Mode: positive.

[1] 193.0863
193.0862:100[precursor] 175.0756:54[C11H11O2+ (loss of H2O)] 169.9910:2 163.0387:1 161.0599:11[C10H9O2+ (loss of CH4O)] 160.0521:3 151.0756:4[C9H11O2+ (loss of C2H2O)] 147.0806:2 143.0494:35[C10H7O+ (loss of CH6O2)] 133.0650:5[C9H9O+ (loss of C2H4O2)] 129.0204:1 128.9645:1 123.0443:1 115.0544:30[C9H7+ (loss of C2H6O3)] 105.0701:2
Result: Ion formula C11H13O3+; adduct and structure open. Class: Cinnamic acids and derivatives. Elutes at 362 s.

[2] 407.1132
404.9645:3 389.1007:5 371.0913:6[C23H15O5+ (loss of 2 H2O)] 361.1081:12[C22H17O5+ (loss of CH2O2)] 347.0917:38[C21H15O5+ (loss of C2H4O2)] 343.0948:7 331.0590:5 329.0815:4[C21H13O4+ (loss of C2H6O3)] 295.0602:39[C17H11O5+] 283.0603:26[C16H11O5+] 282.0523:7 277.0511:6 267.0651:54[C16H11O4+] 265.0506:9[C16H9O4+] 255.0648:5[C15H11O4+] 253.0497:40[C15H9O4+] 251.0715:6[C16H11O3+] 249.0546:19[C16H9O3+] 243.0654:37[C14H11O4+] 241.0493:15[C14H9O4+] 240.0421:4 239.0708:7[C15H11O3+] 229.0496:42[C13H9O4+] 225.0553:9[C14H9O3+] 221.0596:8[C15H9O2+] 215.0706:4[C13H11O3+] 175.0385:6[C10H7O3+] 173.0602:4 165.0551:8[C9H9O3+] 152.9456:3 152.1698:3 147.0442:100[C9H7O2+] 121.0280:3 119.0496:10[C8H7O+] 107.0492:91[C7H7O+]
Result: Ion formula C23H19O7+; adduct and structure open. Elutes at 371 s.

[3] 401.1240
355.1175:7[C20H19O6+ (loss of CH2O2)] 277.0697:2 259.0603:4 249.0761:100[C13H13O5+] 231.0655:11[C13H11O4+] 221.0811:8[C12H13O4+] 217.0860:3 216.0783:7 215.0703:5[C13H11O3+] 203.0706:6[C12H11O3+] 199.0393:4 189.0544:3 185.0599:3 183.0443:3 175.0755:3 171.0442:2 161.0599:3 153.0547:4 147.0443:3 141.0548:3 139.0391:37[C7H7O3+] 111.0441:5[C6H7O2+] 109.0284:3
Result: Ion formula C21H21O8+; adduct and structure open. Elutes at 387 s.

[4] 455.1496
455.1495:6[precursor] 361.1068:23[C22H17O5+ (loss of C6H6O)] 349.1079:24[C21H17O5+] 343.0995:4 331.0981:5 329.0807:3 313.0876:2 267.0667:7 255.0655:12[C15H11O4+] 251.0725:5 244.7557:2 239.0704:14[C15H11O3+] 237.0559:4 227.0708:12[C14H11O3+] 223.0755:2 215.0708:15[C13H11O3+] 199.0754:56[C13H11O2+] 197.0600:2 181.0643:3 137.0238:5[C7H5O3+] 135.0441:2 133.0290:2 123.0443:3[C7H7O2+] 121.0286:2 107.0493:100[C7H7O+]
Result: [M+H]+ of epsilon-viniferin (C28H22O6); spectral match. Oc1ccc(C=Cc2cc(O)cc3c2C(c2cc(O)cc(O)c2)C(c2ccc(O)cc2)O3)cc1. Elutes at 401 s.

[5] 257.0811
257.0810:71[precursor] 229.0861:2[C14H13O3+ (loss of CO)] 163.0391:52[C9H7O3+ from *C1COc2cc(O)ccc2C1=O] 137.0234:8[C7H5O3+] 135.0441:12[C8H7O2+] 123.0441:100[C7H7O2+] 121.0648:2[C8H9O+] 107.0492:20[C7H7O+] 95.0492:17[C6H7O+ from *c1ccc(O)cc1]
Result: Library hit: Dihydrodaidzein; C15H12O4; [M+H]+; O=C1c2ccc(O)cc2OCC1c1ccc(O)cc1. Elutes at 405 s.

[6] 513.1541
257.0811:100[C15H13O4+] 163.0392:26[C9H7O3+] 137.0234:3 135.0442:5[C8H7O2+] 123.0442:42[C7H7O2+] 107.0493:8[C7H7O+] 95.0493:6[C6H7O+]
Result: Ion formula C30H25O8+; adduct and structure open. Elutes at 407 s.

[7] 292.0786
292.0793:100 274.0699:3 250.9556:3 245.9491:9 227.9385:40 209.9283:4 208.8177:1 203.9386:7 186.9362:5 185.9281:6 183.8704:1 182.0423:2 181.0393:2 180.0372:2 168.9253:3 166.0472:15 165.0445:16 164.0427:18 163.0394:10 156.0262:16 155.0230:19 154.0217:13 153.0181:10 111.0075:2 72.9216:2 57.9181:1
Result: Not annotated. Elutes at 417 s.

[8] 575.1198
423.0724:5[C22H15O9+] 245.0446:30[C13H9O5+] 217.0505:4 179.0341:100[C9H7O4+] 165.0558:4[C9H9O3+] 153.0192:2 147.0442:5[C9H7O2+] 123.0442:15[C7H7O2+]
Result: Ion C30H23O12+, likely [M+H]+ of C30H22O12; structure open. Elutes at 428 s.

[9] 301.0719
301.0709:30[precursor] 191.0339:7[C10H7O4+] 183.0290:100[C8H7O5+] 179.0346:2 165.0184:96[C8H5O4+] 141.0184:4[C6H5O4+] 123.0443:3
Result: Ion formula C16H13O6+; adduct and structure open. Elutes at 438 s.

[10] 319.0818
319.0816:26[precursor] 193.0498:61[C10H9O4+] 178.0262:9 153.0185:100[C7H5O4+]
Result: Ion C16H15O7+, likely [M+H]+ of C16H14O7; structure open. Elutes at 443 s.

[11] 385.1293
385.1290:7[precursor] 349.1082:2 343.1172:2 339.1235:7[C20H19O5+ (loss of CH2O2)] 259.0962:2 249.0755:8[C13H13O5+] 221.0809:4[C12H13O4+] 219.0650:14[C12H11O4+] 215.0705:7[C13H11O3+] 207.0653:9[C11H11O4+] 199.0751:2 199.0395:5[C12H7O3+] 193.0501:2 177.0548:80[C10H9O3+] 161.0593:2 151.0392:7[C8H7O3+] 149.0596:3 145.0286:25[C9H5O2+] 137.0599:100[C8H9O2+] 117.0338:3
Result: Ion C21H21O7+, likely [M+H]+ of C21H20O7; structure open. Elutes at 445 s.

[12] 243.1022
243.1023:13[precursor] 149.0600:5[C9H9O2+ from *C1COc2cc(O)ccc2C1] 137.0598:3[C8H9O2+] 133.0650:100[C9H9O+] 123.0442:100[C7H7O2+] 121.0654:3[C8H9O+] 107.0493:58[C7H7O+ hydroxybenzyl] 105.0700:10[C8H9+]
Result: [M+H]+ of Equol (C15H14O3); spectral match. Oc1ccc(C2COc3cc(O)ccc3C2)cc1. (Isoflavonoids). Elutes at 469 s.

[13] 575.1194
575.1179:4[precursor] 557.1083:5[C30H21O11+ (loss of H2O)] 483.2621:3 435.0732:4 423.1172:23 423.0677:12 411.0705:5[C21H15O9+] 405.1000:4 301.8265:3 271.0605:30[C15H11O5+] 153.0184:100[C7H5O4+] 151.0317:3 147.0443:7[C9H7O2+] 134.9534:3 123.0441:17[C7H7O2+] 107.0488:4 86.9965:2 75.0020:2
Result: Ion C30H23O12+, likely [M+H]+ of C30H22O12; structure open. Elutes at 469 s.

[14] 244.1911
227.1642:2 226.1805:100[C13H24NO2+ (loss of H2O)] 208.1697:14[C13H22NO+ (loss of 2 H2O)] 198.1856:6[C12H24NO+ (loss of CH2O2)] 190.1589:2 181.1589:6[C12H21O+ (loss of CH5NO2)] 180.1749:29[C12H22N+ (loss of CH2O2 + H2O)] 173.1327:4[C13H17+ (loss of H9NO3)] 163.1483:16[C12H19+ (loss of CH7NO3)] 138.1279:2 124.1123:3 121.1013:5[C9H13+] 111.0807:2 107.0857:6[C8H11+] 97.1014:5[C7H13+] 97.0649:2 95.0856:7[C7H11+] 93.0699:3 83.0858:8[C6H11+] 81.0702:9[C6H9+] 69.0703:3 67.0547:3 57.0704:2 55.0548:3
Result: Ion C13H26NO3+, likely [M+H]+ of C13H25NO3; structure open. Class: Fatty Acyls. Elutes at 482 s.
Ranked candidates for C13H25NO3 [M+H]+: 21% 13-amino-13-oxotridecanoic acid, NC(=O)CCCCCCCCCCCC(=O)O (in silico); 79% not listed

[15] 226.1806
226.1805:100[precursor] 209.1536:2 208.1698:19 198.1856:9 190.1595:4 181.1590:10[C12H21O+ (loss of CH3NO)] 180.1750:73[C12H22N+ (loss of CH2O2)] 173.1328:9 163.1483:31[C12H19+ (loss of CH5NO2)] 161.9697:3 138.1280:6[C9H16N+ (loss of C4H8O2)] 135.1172:4[C10H15+ (loss of C3H9NO2)] 131.0858:4 128.1071:3[C7H14NO+ (loss of C6H10O)] 125.0962:3[C8H13O+] 124.1121:8[C8H14N+] 121.1013:14[C9H13+] 114.0913:5[C6H12NO+] 111.0807:6[C7H11O+] 110.0968:4[C7H12N+] 109.1012:6[C8H13+] 107.0857:18[C8H11+] 100.0758:4[C5H10NO+] 97.1014:13[C7H13+] 97.0650:7[C6H9O+] 95.0857:19[C7H11+] 93.0700:9[C7H9+] 86.0604:2 83.0858:21[C6H11+] 81.0702:24[C6H9+] 79.0545:6[C6H7+] 71.0862:3[C5H11+] 69.0703:8[C5H9+] 67.0546:8[C5H7+] 57.0705:7[C4H9+] 55.0549:8[C4H7+]
Result: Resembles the [M+H-H2O]+ spectrum of FA 13:1;O2 (m/z 227.1642); the precursor differs by +HN -O. Ion formula C13H24NO2+. Reads as O replaced by NH (such as acid to amide). The link is tentative. Possibly an in-source product of scan 14. Elutes at 482 s.

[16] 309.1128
309.1126:23[precursor] 225.0914:64[C15H13O2+ (loss of C4H4O2)] 189.0547:6[C11H9O3+] 147.0443:100[C9H7O2+] 131.0494:12[C9H7O+] 121.0649:6[C8H9O+] 121.0287:3[C7H5O2+] 119.0493:3[C8H7O+] 107.0492:5[C7H7O+]
Result: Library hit: Bisdemethoxycurcumin; C19H16O4; [M+H]+; O=C(C=Cc1ccc(O)cc1)CC(=O)C=Cc1ccc(O)cc1. Alternative with the same formula: 5-hydroxy-1,7-bis(4-hydroxyphenyl)hepta-1,4,6-trien-3-one (O=C(C=Cc1ccc(O)cc1)C=C(O)C=Cc1ccc(O)cc1). Compound class: Diarylheptanoids. Elutes at 483 s.

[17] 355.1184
355.1182:100[precursor] 340.0948:3[C19H16O6+•] 339.0857:1[C19H15O6+ (loss of CH4)] 323.0923:1[C19H15O5+ (loss of CH4O)] 231.0654:1[C13H11O4+] 229.0861:2[C14H13O3+] 217.0865:1 216.0784:10[C13H12O3+•] 215.0706:16[C13H11O3+] 206.0578:2[C11H10O4+•] 203.0706:1[C12H11O3+] 201.0915:1 201.0548:3[C12H9O3+] 200.0470:1 199.0757:2[C13H11O2+] 198.0675:1 197.0604:1[C13H9O2+] 188.0836:3[C12H12O2+•] 187.0755:6[C12H11O2+] 185.0600:3[C12H9O2+] 184.0522:2[C12H8O2+•] 183.0443:17[C12H7O2+] 173.0600:2[C11H9O2+] 172.0528:1 171.0446:1 169.0650:1[C12H9O+] 161.0606:1[C10H9O2+] 157.0652:1 156.0574:1 155.0494:6[C11H7O+] 141.0698:1[C11H9+] 140.0469:2 139.0392:5[C7H7O3+] 137.0600:1 135.0443:1 111.0441:1[C6H7O2+]
Result: Ion C20H19O6+, likely [M+H]+ of C20H18O6; structure open. Elutes at 484 s.

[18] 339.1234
339.1230:29[precursor] 269.1173:5[C17H17O3+ (loss of C3H2O2)] 255.1018:89[C16H15O3+ (loss of C4H4O2)] 245.0811:9 229.0864:3[C14H13O3+] 223.0756:29[C15H11O2+] 219.0652:4[C12H11O4+ from *C(=O)CC(=O)C=Cc1ccc(O)c(OC)c1] 213.0546:2[C13H9O3+] 195.0806:6[C14H11O+] 189.0547:4[C11H9O3+] 177.0548:72[C10H9O3+ feruloyl acylium] 175.0756:10[C11H11O2+] 161.0598:8[C10H9O2+ from *CC(=O)C=Cc1ccc(O)cc1] 151.0754:10[C9H11O2+] 151.0389:6[C8H7O3+] 147.0442:100[C9H7O2+ coumaroyl acylium] 145.0651:2[C10H9O+] 145.0284:17[C9H5O2+] 137.0598:3[C8H9O2+] 136.0520:2 131.0492:18[C9H7O+] 121.0649:5[C8H9O+ from *C=Cc1ccc(O)cc1] 119.0492:6[C8H7O+ from *C=Cc1ccc(O)cc1] 107.0493:3[C7H7O+] 68.9976:2[C3HO2+]
Result: Demethoxycurcumin, C20H18O5, [M+H]+, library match (level 2). SMILES COc1cc(C=CC(=O)CC(=O)C=Cc2ccc(O)cc2)ccc1O. Belongs to Phenylpropanoids and polyketides / Diarylheptanoids. Elutes at 491 s.

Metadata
Organism: Gordonibacter urolithinfaciens
MS platform: Q Exactive
Method: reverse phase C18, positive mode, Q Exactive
Setting: anaerobic
Time: 120 h
Extract: methanol-water 1:1
Medium: PBS 1x enriched with chemical compounds
Material: bacterial culture
Title: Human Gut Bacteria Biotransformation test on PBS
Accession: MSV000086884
